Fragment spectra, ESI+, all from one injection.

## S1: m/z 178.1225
# LARGE [over 10%]
91.055 [C7H7+], 119.049 [C8H7O+], 147.044, 178.122 [precursor]
# SMALL [up to 10%]
88.023, 120.054, 155.975, 161.060, 172.952, 174.987
Ion formula C11H16NO+; adduct and structure open. RT 523 s.

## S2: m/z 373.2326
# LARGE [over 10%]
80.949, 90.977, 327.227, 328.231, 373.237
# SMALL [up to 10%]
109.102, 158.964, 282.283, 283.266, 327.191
Unassigned. RT 463 s.

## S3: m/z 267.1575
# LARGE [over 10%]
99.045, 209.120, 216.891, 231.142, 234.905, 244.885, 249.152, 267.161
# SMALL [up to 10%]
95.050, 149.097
No confident match or formula. RT 520 s.

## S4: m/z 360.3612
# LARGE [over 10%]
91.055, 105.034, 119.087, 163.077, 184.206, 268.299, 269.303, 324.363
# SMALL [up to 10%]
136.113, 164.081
Unassigned. RT 454 s.

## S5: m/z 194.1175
# LARGE [over 10%]
135.044 [C8H7O2+], 194.117 [precursor]
# SMALL [up to 10%]
89.060, 107.049 [C7H7O+], 136.048, 141.970, 142.978, 170.973, 171.038, 172.980
Ion formula C11H16NO2+; adduct and structure open. RT 536 s.

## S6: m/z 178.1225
# LARGE [over 10%]
91.055 [C7H7+], 119.049 [C8H7O+], 147.044, 178.122 [precursor]
# SMALL [up to 10%]
98.986, 120.053, 155.975, 161.062, 172.952, 174.985
Ion formula C11H16NO+; adduct and structure open. RT 518 s.

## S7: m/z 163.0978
# LARGE [over 10%]
81.045 [C4H5N2+], 82.053, 83.061 [C4H7N2+], 95.061 [C5H7N2+], 105.034, 122.071 [C6H8N3+], 123.079, 124.087 [C6H10N3+], 136.087 [C7H10N3+], 163.098 [precursor]
Ion formula C8H11N4+; adduct and structure open. RT 460 s.

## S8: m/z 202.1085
# LARGE [over 10%]
120.056 [C6H6N3+], 161.082 [C8H9N4+], 202.109 [precursor]
# SMALL [up to 10%]
79.030 [C4H3N2+], 93.045 [C5H5N2+], 134.071 [C7H8N3+], 135.066, 162.087, 175.098 [C9H11N4+], 179.093
Ion formula C10H12N5+; adduct and structure open. RT 455 s.

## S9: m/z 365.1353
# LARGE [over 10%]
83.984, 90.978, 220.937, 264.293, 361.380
No confident match or formula. RT 502 s.

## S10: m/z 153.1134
# LARGE [over 10%]
85.077 [C4H9N2+], 95.061 [C5H7N2+], 109.076 [C6H9N2+], 110.072 [C5H8N3+], 111.080, 111.092 [C6H11N2+], 112.087 [C5H10N3+], 136.087 [C7H10N3+], 153.113 [precursor]
# SMALL [up to 10%]
97.076 [C5H9N2+]
Ion formula C7H13N4+; adduct and structure open. RT 458 s.

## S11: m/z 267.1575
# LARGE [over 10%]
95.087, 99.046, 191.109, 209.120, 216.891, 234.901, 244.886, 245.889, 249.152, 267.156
Not annotated. RT 532 s.

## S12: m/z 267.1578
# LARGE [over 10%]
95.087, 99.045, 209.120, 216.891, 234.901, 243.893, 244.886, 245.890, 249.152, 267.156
Not annotated. RT 489 s.

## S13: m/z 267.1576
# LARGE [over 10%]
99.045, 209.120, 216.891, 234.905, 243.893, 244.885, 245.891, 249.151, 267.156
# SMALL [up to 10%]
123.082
No confident match or formula. RT 495 s.

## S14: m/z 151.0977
# LARGE [over 10%]
83.061 [C4H7N2+], 109.076 [C6H9N2+], 110.072 [C5H8N3+], 111.079, 111.091 [C6H11N2+], 112.087 [C5H10N3+], 124.087 [C6H10N3+], 134.071 [C7H8N3+], 136.087, 151.098 [precursor]
Ion formula C7H11N4+; adduct and structure open. RT 450 s.

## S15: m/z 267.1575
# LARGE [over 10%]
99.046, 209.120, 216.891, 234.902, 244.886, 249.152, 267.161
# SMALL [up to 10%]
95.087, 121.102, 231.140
No annotation. RT 526 s.

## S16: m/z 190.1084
# LARGE [over 10%]
80.050 [C5H6N+], 107.061 [C6H7N2+], 108.056 [C5H6N3+], 110.072 [C5H8N3+], 124.087 [C6H10N3+], 148.087 [C8H10N3+], 149.082 [C7H9N4+], 167.006, 173.082 [C9H9N4+], 190.109 [precursor]
Ion formula C9H12N5+; adduct and structure open. RT 454 s.

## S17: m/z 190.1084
# LARGE [over 10%]
80.050 [C5H6N+], 107.061 [C6H7N2+], 108.056 [C5H6N3+], 110.072 [C5H8N3+], 111.080, 124.087 [C6H10N3+], 148.087 [C8H10N3+], 149.082 [C7H9N4+], 150.089, 190.108 [precursor]
Ion formula C9H12N5+; adduct and structure open. RT 460 s.

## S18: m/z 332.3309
# LARGE [over 10%]
91.055 [C7H7+], 149.060, 240.268 [C16H34N+], 332.331 [precursor]
# SMALL [up to 10%]
92.058, 105.034, 150.063, 241.272
Ion formula C23H42N+; adduct and structure open. Likely class: Benzene and substituted derivatives. RT 459 s.

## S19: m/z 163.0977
# LARGE [over 10%]
81.045 [C4H5N2+], 82.053, 83.061 [C4H7N2+], 95.061 [C5H7N2+], 105.034, 122.071 [C6H8N3+], 123.079, 136.087 [C7H10N3+], 140.082, 163.098 [precursor]
Ion formula C8H11N4+; adduct and structure open. RT 454 s.

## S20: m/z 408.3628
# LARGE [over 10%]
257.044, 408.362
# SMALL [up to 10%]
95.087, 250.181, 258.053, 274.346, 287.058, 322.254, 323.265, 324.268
No confident match or formula. RT 462 s.

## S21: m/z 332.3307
# LARGE [over 10%]
91.055 [C7H7+], 240.268 [C16H34N+], 332.331 [precursor]
# SMALL [up to 10%]
92.058, 149.060, 150.063, 241.272
Ion formula C23H42N+; adduct and structure open. Likely class: Benzene and substituted derivatives. RT 453 s.

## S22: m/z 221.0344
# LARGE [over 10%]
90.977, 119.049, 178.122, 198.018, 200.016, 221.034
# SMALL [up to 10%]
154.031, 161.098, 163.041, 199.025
No annotation. RT 509 s.

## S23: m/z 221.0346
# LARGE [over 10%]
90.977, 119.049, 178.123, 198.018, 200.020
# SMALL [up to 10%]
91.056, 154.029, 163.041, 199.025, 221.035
Unassigned. RT 491 s.

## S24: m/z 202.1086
# LARGE [over 10%]
120.056 [C6H6N3+], 161.082 [C8H9N4+], 179.093, 202.109 [precursor]
# SMALL [up to 10%]
93.045 [C5H5N2+], 121.064, 122.072 [C6H8N3+], 134.071 [C7H8N3+], 135.067, 162.087
Ion formula C10H12N5+; adduct and structure open. RT 461 s.

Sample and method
Listed for the study as a whole: Homo sapiens, environmental samples
MS platform: Orbitrap (Q-Exactive)
Preparation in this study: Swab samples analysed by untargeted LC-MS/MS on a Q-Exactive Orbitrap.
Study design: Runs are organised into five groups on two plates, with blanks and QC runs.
Sample: material: swab
